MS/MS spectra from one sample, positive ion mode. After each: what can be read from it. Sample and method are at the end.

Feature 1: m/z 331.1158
INTENSE (20-100%)	149.0597 [C9H9O2+]
MODERATE (5-20%)	123.0440 [C7H7O2+],161.0596 [C10H9O2+],165.0546 [C9H9O3+],253.1311,295.0958 [C18H15O4+ loss of 2 H2O],313.1060 [C18H17O5+ loss of H2O]
FAINT (0-5%)	86.0964,121.0649,150.0631,225.0903,277.0856,280.0720
Assignment: C18H19O6+; most likely C18H18O6 as [M+H]+. No structure assigned. Likely class: Furanoid lignans. Observed at 177 s.
Ranked candidates for C18H18O6 [M+H]+: 3,4-bis[(3,4-dihydroxyphenyl)methyl]oxolan-2-one, O=C1OCC(Cc2ccc(O)c(O)c2)C1Cc1ccc(O)c(O)c1 (0.13); O=C1OCC(Cc2cc(O)cc(O)c2)C1Cc1cc(O)cc(O)c1 (in silico) (0.06); something else (0.81)

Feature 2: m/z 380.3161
INTENSE (20-100%)	91.0543 [C7H7+],380.3162 [C23H42NO3+ precursor]
MODERATE (5-20%)	58.0657 [C3H8N+],84.0810 [C5H10N+],180.1018 [C10H14NO2+],288.2534 [C16H34NO3+ loss of C7H8]
FAINT (0-5%)	70.0654 [C4H8N+],72.0810 [C4H10N+],73.0285 [C3H5O2+],83.0856 [C6H11+],86.0964 [C5H12N+],89.0600,93.0700 [C7H9+],107.0857 [C8H11+],108.9652,115.0153,120.0807 [C8H10N+],121.1013 [C9H13+],126.0918 [C7H12NO+],189.9574,254.2484 [C16H32NO+],270.2415,272.2563,289.2543,291.1616,291.1930,303.1699,362.1970
Assignment: Ion formula C23H42NO3+; adduct and structure open. Observed at 197 s.

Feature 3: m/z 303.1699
INTENSE (20-100%)	124.0758 [C7H10NO+],133.0649 [C9H9O+],180.1019 [C10H14NO2+]
MODERATE (5-20%)	147.0808 [C10H11O+],173.0964 [C12H13O+],181.1051,191.1070 [C12H15O2+],303.1689 [C17H23N2O3+ precursor]
FAINT (0-5%)	120.0810,239.1066 [C16H15O2+ loss of CH8N2O]
Assignment: Ion formula C17H23N2O3+; adduct and structure open. Observed at 191 s.

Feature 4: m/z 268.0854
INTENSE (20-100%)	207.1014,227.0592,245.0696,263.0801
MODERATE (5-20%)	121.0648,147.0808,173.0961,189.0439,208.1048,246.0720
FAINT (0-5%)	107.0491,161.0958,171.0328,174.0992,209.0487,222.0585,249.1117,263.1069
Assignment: No confident match or formula. Observed at 193 s.

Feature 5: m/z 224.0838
INTENSE (20-100%)	125.0152 [C7H6Cl+ chlorobenzyl],155.9746,179.0621 [C11H12Cl+ loss of CH3NO],200.9724,207.0572 [C12H12ClO+ loss of NH3],224.0835 [C12H15ClNO+ precursor]
MODERATE (5-20%)	113.9636,156.9825,163.0310 [C10H8Cl+ loss of C2H7NO],177.9565,189.0458 [C12H10Cl+ loss of H2O + NH3],206.0736 [C12H13ClN+ loss of H2O],208.0602
FAINT (0-5%)	67.0545,114.9483,126.0183,132.9584,141.9578,154.0781,159.9691,165.0100,174.9928,201.0503
Assignment: C12H14ClNO, seen as [M+H]+; assigned to Norketamine, NC1(c2ccccc2Cl)CCCCC1=O. Likely class: Benzene and substituted derivatives. Observed at 142 s.
Ranked candidates for C12H14ClNO [M+H]+: Norketamine, NC1(c2ccccc2Cl)CCCCC1=O (0.95); something else (0.05)

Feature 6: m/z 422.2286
INTENSE (20-100%)	70.0656 [C4H8N+],86.0965 [C5H12N+],126.0915 [C7H12NO+],164.1072 [C10H14NO+],166.0864 [C9H12NO2+],168.1020 [C9H14NO2+],180.1019 [C10H14NO2+],202.0860 [C12H12NO2+],220.0973 [C12H14NO3+],224.1283 [C12H18NO3+],262.1055,279.1347 [C14H19N2O4+],280.1178 [C14H18NO5+],293.1861 [C16H25N2O3+],297.1442 [C14H21N2O5+],333.1810 [C18H25N2O4+ loss of C3H7NO2],349.2131 [C19H29N2O4+ loss of C2H3NO2],376.2241 [C20H30N3O4+ loss of CH2O2],387.1917 [C21H27N2O5+ loss of H2O + NH3],405.2018 [C21H29N2O6+ loss of NH3],422.2285 [C21H32N3O6+ precursor]
MODERATE (5-20%)	72.0812 [C4H10N+],84.0811 [C5H10N+],206.1175 [C12H16NO2+],208.0969 [C11H14NO3+],237.1241 [C12H17N2O3+],327.1711 [C19H23N2O3+ loss of C2H9NO3],359.1946
Assignment: C21H32N3O6+; most likely C21H31N3O6 as [M+H]+. No structure assigned. Likely class: Carboxylic acids and derivatives. Observed at 192 s.

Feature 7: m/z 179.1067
INTENSE (20-100%)	56.9654,91.0543 [C7H7+ loss of C4H8O2],97.9913,105.0699 [C8H9+ loss of C3H6O2],116.0017,119.0494 [C8H7O+ loss of C3H8O],133.0647 [C9H9O+ loss of C2H6O],133.1010 [C10H13+ loss of CH2O2],155.9746,161.0961 [C11H13O+ loss of H2O],179.1062 [C11H15O2+ precursor]
MODERATE (5-20%)	55.0186 [C3H3O+],58.0656,67.0545 [C5H7+],79.0545 [C6H7+],84.9598,88.0217,95.0491 [C6H7O+ loss of C5H8O],107.0857 [C8H11+ loss of C3H4O2],117.0700 [C9H9+ loss of C2H6O2],119.0856 [C9H11+ loss of C2H4O2],120.0810,128.9507,131.9737,134.0128,138.0918,143.0855 [C11H11+ loss of 2 H2O],151.1116 [C10H15O+ loss of CO]
Assignment: Ion formula C11H15O2+; adduct and structure open. Observed at 191 s.

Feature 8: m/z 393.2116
INTENSE (20-100%)	86.0965 [C5H12N+],120.0808 [C8H10N+],183.1128 [C9H15N2O2+],200.1393 [C9H18N3O2+]
MODERATE (5-20%)	70.0654 [C4H8N+],141.1021 [C7H13N2O+],149.0235 [C8H5O3+],150.0270,155.1180 [C8H15N2O+],166.0862 [C9H12NO2+],192.0334,228.1350 [C10H18N3O3+],235.1072 [C12H15N2O3+]
FAINT (0-5%)	84.0808,87.0554,116.0705,129.1022,130.0659,175.0872,201.1423,217.0976,224.0922,262.1178,291.0656,330.1815,359.1611
Assignment: C19H29N4O5+; most likely C19H28N4O5 as [M+H]+. No structure assigned. Likely class: Polypeptides. Observed at 178 s.

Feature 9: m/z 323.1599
INTENSE (20-100%)	120.0807 [C8H10N+],124.0757 [C7H10NO+],129.1021 [C6H13N2O+]
MODERATE (5-20%)	70.0654 [C4H8N+],72.0810 [C4H10N+],84.0807 [C5H10N+],86.0966 [C5H12N+],134.0811 [C5H12NO3+],162.0911 [C10H12NO+],166.0862 [C9H12NO2+]
FAINT (0-5%)	71.0494,125.0789,157.0971,182.0820,306.1299,323.1555
Assignment: Ion C16H23N2O5+; neutral C16H22N2O5, RDBE 7; structure open. Observed at 149 s.

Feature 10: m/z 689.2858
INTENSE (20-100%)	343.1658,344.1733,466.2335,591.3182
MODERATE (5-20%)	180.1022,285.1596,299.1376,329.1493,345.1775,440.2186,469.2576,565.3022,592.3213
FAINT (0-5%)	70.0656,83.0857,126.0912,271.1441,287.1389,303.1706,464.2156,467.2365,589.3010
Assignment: Unassigned. Observed at 201 s.

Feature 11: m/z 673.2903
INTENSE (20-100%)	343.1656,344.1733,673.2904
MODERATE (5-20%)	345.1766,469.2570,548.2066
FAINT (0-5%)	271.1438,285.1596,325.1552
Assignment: No annotation. Observed at 205 s.

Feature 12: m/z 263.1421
INTENSE (20-100%)	56.0500 [C3H6N+],104.0528 [C4H10NS+]
MODERATE (5-20%)	61.0111 [C2H5S+],86.0966 [C5H12N+],132.1021 [C6H14NO2+],215.1395 [C10H19N2O3+ loss of CH4S],263.1419 [C11H23N2O3S+ precursor]
FAINT (0-5%)	74.0603,169.1338,172.1159,198.1124,217.1367
Assignment: Ion formula C11H23N2O3S+; adduct and structure open. Likely class: Carboxylic acids and derivatives. Observed at 165 s.

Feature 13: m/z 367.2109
INTENSE (20-100%)	174.0580,188.0740,225.1647 [C17H21+],243.1741 [C17H23O+],285.1858 [C19H25O2+ loss of CH6O4],289.1794 [C18H25O3+ loss of C2H6O3],322.2127 [C19H30O4+•],331.1921,331.2228,349.2008 [C20H29O5+ loss of H2O],367.2096 [C20H31O6+ precursor]
MODERATE (5-20%)	81.0701 [C6H9+],84.0807,95.0857 [C7H11+],105.0700 [C8H9+],107.0856 [C8H11+],110.0712,121.1008 [C9H13+],142.0687,147.1169 [C11H15+],157.1013 [C12H13+],159.1167 [C12H15+],171.1171 [C13H15+],267.1735 [C19H23O+],303.1942 [C19H27O3+ loss of CH2O2 + H2O],313.1809 [C20H25O3+ loss of 3 H2O],313.2157,349.2379
Assignment: Ion formula C20H31O6+; adduct and structure open. Observed at 203 s.

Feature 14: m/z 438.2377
INTENSE (20-100%)	70.0655,72.0811 [C4H10N+],86.0966,147.0441 [C9H7O2+],204.1020 [C12H14NO2+],275.1757 [C16H23N2O2+],292.2015 [C16H26N3O2+],438.2402 [C25H32N3O4+ precursor]
MODERATE (5-20%)	84.0809,116.0703,120.0808,129.1026,180.1021,205.1045,221.1293 [C12H17N2O2+],274.1914 [C16H24N3O+],421.2107 [C25H29N2O4+ loss of NH3]
FAINT (0-5%)	53.9167,60.0850,84.0444,160.1632,243.2522,293.2042,344.9956,358.4112
Assignment: Level 3: C25H31N3O4 | [M+H]+ | Dicoumaroyl Spermidine or isomer | O=C(C=Cc1ccc(O)cc1)NCCCCNCCCNC(=O)C=Cc1ccc(O)cc1. Observed at 184 s.

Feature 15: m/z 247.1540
INTENSE (20-100%)	147.1168 [C11H15+],165.1276 [C11H17O+ loss of CH6O4],175.1118 [C12H15O+ loss of H8O4],229.1435 [C12H21O4+ loss of H2O]
MODERATE (5-20%)	67.0546 [C5H7+],81.0701 [C6H9+],91.0543 [C7H7+],97.0646 [C6H9O+],105.0699 [C8H9+],107.0855 [C8H11+],119.0855 [C9H11+],121.1013 [C9H13+],123.1168 [C9H15+],124.0869,148.1200,157.1013 [C12H13+ loss of H10O5],193.1224 [C12H17O2+ loss of 3 H2O],211.1330 [C12H19O3+ loss of 2 H2O],230.1468
FAINT (0-5%)	69.0702,79.0545,93.0701,95.0855,109.0648 [C7H9O+],131.0853,133.1010 [C10H13+],162.0999
Assignment: C12H23O5+; most likely C12H22O5 as [M+H]+. No structure assigned. Observed at 202 s.
Ranked candidates for C12H22O5 [M+H]+: 3-hydroxydodecanedioic acid, O=C(O)CCCCCCCCC(O)CC(=O)O (0.43); 6-hydroxydodecanedioic acid, O=C(O)CCCCCC(O)CCCCC(=O)O (0.08); 5-hydroxydodecanedioic acid, O=C(O)CCCCCCC(O)CCCC(=O)O (0.05); something else (0.44)

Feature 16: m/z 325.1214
INTENSE (20-100%)	70.0654 [C4H8N+],86.0964 [C5H12N+],106.0652 [C7H8N+],120.0807 [C8H10N+],128.0530 [C6H10NS+],132.0810 [C9H10N+],147.0916 [C9H11N2+],160.0427 [C6H10NO2S+],174.0583 [C7H12NO2S+],175.0867 [C10H11N2O+],189.0692 [C7H13N2O2S+],279.1169 [C14H19N2O2S+ loss of CH2O2],307.1111 [C15H19N2O3S+ loss of H2O],325.1221 [C15H21N2O4S+ precursor]
MODERATE (5-20%)	72.0810 [C4H10N+],84.0808 [C5H10N+],87.0263 [C4H7S+],91.0540 [C7H7+],100.0392 [C4H6NO2+],114.0374 [C5H8NS+],116.0703 [C5H10NO2+],129.1025 [C6H13N2O+],134.0602 [C8H8NO+],139.0503 [C6H7N2O2+],146.0630 [C6H12NOS+],261.1060 [C14H17N2OS+ loss of CH2O2 + H2O]
FAINT (0-5%)	74.0061 [C2H4NS+],307.1660
Assignment: Ion formula C15H21N2O4S+; adduct and structure open. Likely class: Carboxylic acids and derivatives. Observed at 150 s.

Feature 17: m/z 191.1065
INTENSE (20-100%)	121.1012 [C9H13+ loss of C3H2O2],131.0854 [C10H11+ loss of C2H4O2],145.1014 [C11H13+ loss of CH2O2],163.1118 [C11H15O+ loss of CO],167.9773,173.0961 [C12H13O+ loss of H2O],191.1066 [C12H15O2+ precursor]
MODERATE (5-20%)	67.0546 [C5H7+],79.0544 [C6H7+],91.0543 [C7H7+],93.0699 [C7H9+ loss of C5H6O2],105.9631,107.0856 [C8H11+ loss of C4H4O2],116.9664,119.0855 [C9H11+ loss of C3H4O2],135.1167 [C10H15+ loss of C2O2],139.9818,140.0301,147.1168 [C11H15+ loss of CO2],149.0961 [C10H13O+ loss of C2H2O],168.0248
FAINT (0-5%)	55.0184,81.0702,97.0650,105.0699 [C8H9+ loss of C4H6O2],117.0700 [C9H9+ loss of C3H6O2],155.0855 [C12H11+ loss of 2 H2O],181.1214
Assignment: Ion formula C12H15O2+; adduct and structure open. Observed at 210 s.

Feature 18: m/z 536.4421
INTENSE (20-100%)	72.0811 [C4H10N+],448.3429 [C27H46NO4+ loss of C4H12N2],519.4152 [C31H55N2O4+ loss of NH3],536.4427 [C31H58N3O4+ precursor]
MODERATE (5-20%)	70.0654 [C4H8N+],86.0965 [C5H12N+],449.3471
FAINT (0-5%)	82.9340,84.0810 [C5H10N+],91.9283,120.0809 [C8H10N+],137.0592,140.0678,263.0266,430.3322,465.3680 [C27H49N2O4+ loss of C4H9N],520.4214
Assignment: Ion formula C31H58N3O4+; adduct and structure open. Observed at 201 s.

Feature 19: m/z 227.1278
INTENSE (20-100%)	83.0493 [C5H7O+],111.0441 [C6H7O2+],111.0805 [C7H11O+],135.1168 [C10H15+ loss of C2H4O4],153.1275 [C10H17O+ loss of C2H2O3],163.1118 [C11H15O+ loss of CH2O2 + H2O],181.1224 [C11H17O2+ loss of CH2O2],191.1068 [C12H15O2+ loss of 2 H2O]
MODERATE (5-20%)	55.0183 [C3H3O+],67.0546 [C5H7+],79.0544 [C6H7+],81.0701 [C6H9+],83.0857 [C6H11+],93.0699 [C7H9+],95.0856 [C7H11+],97.0647 [C6H9O+],107.0856 [C8H11+],109.1013 [C8H13+],119.0855 [C9H11+],121.1014 [C9H13+],131.0858 [C10H11+ loss of C2H8O4],145.1012 [C11H13+ loss of CH6O4],149.0964 [C10H13O+ loss of C2H6O3],173.0963 [C12H13O+ loss of 3 H2O],209.1165 [C12H17O3+ loss of H2O],227.1278 [C12H19O4+ precursor]
FAINT (0-5%)	95.0492 [C6H7O+],147.1173 [C11H15+ loss of CH4O4]
Assignment: Ion formula C12H19O4+; adduct and structure open. Observed at 209 s.

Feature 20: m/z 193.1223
INTENSE (20-100%)	58.0657,135.0441 [C8H7O2+ loss of C4H10],147.1169 [C11H15+ loss of CH2O2],175.1115 [C12H15O+ loss of H2O],193.1227 [C12H17O2+ precursor]
MODERATE (5-20%)	81.0700 [C6H9+],91.0542 [C7H7+],93.0698 [C7H9+],97.0647 [C6H9O+ loss of C6H8O],105.0700 [C8H9+ loss of C4H8O2],107.0851 [C8H11+ loss of C4H6O2],109.0651 [C7H9O+ loss of C5H8O],119.0855 [C9H11+ loss of C3H6O2],133.1012 [C10H13+ loss of C2H4O2],157.1013 [C12H13+ loss of 2 H2O]
FAINT (0-5%)	56.9654,67.0545 [C5H7+],107.0493,111.0040,133.0650,165.1272
Assignment: Ion formula C12H17O2+; adduct and structure open. Observed at 202 s.

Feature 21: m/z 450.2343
INTENSE (20-100%)	70.0655 [C4H8N+],72.0810 [C4H10N+],86.0965 [C5H12N+]
MODERATE (5-20%)	84.0807 [C5H10N+],120.0806 [C8H10N+],129.1023 [C6H13N2O+],166.0862 [C9H12NO2+],172.0721 [C6H10N3O3+],228.1342 [C10H18N3O3+],302.1143 [C15H16N3O4+],367.2346 [C18H31N4O4+ loss of C3HNO2],432.2213,433.2132
FAINT (0-5%)	136.0752,183.1125 [C9H15N2O2+],187.0702,223.1068,257.0914 [C14H13N2O3+]
Assignment: C21H32N5O6+; most likely C21H31N5O6 as [M+H]+. No structure assigned. Observed at 151 s.

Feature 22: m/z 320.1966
INTENSE (20-100%)	195.1129 [C10H15N2O2+],320.1966 [C17H26N3O3+ precursor]
MODERATE (5-20%)	83.0857 [C6H11+],126.0915 [C7H12NO+],134.0963 [C9H12N+],177.1024 [C10H13N2O+]
FAINT (0-5%)	86.0965 [C5H12N+],108.0808 [C7H10N+],160.0760,168.1020 [C9H14NO2+],196.0969,196.1160
Assignment: C17H26N3O3+ fits the precursor and fragments; [M+H]+ of C17H25N3O3. Structure not assigned. Observed at 181 s.

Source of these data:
Sample origin: Rattus norvegicus
Instrument: maXis
This injection: method: C18 reverse-phase LC-MS/MS, positive polarity; material: feces
Title: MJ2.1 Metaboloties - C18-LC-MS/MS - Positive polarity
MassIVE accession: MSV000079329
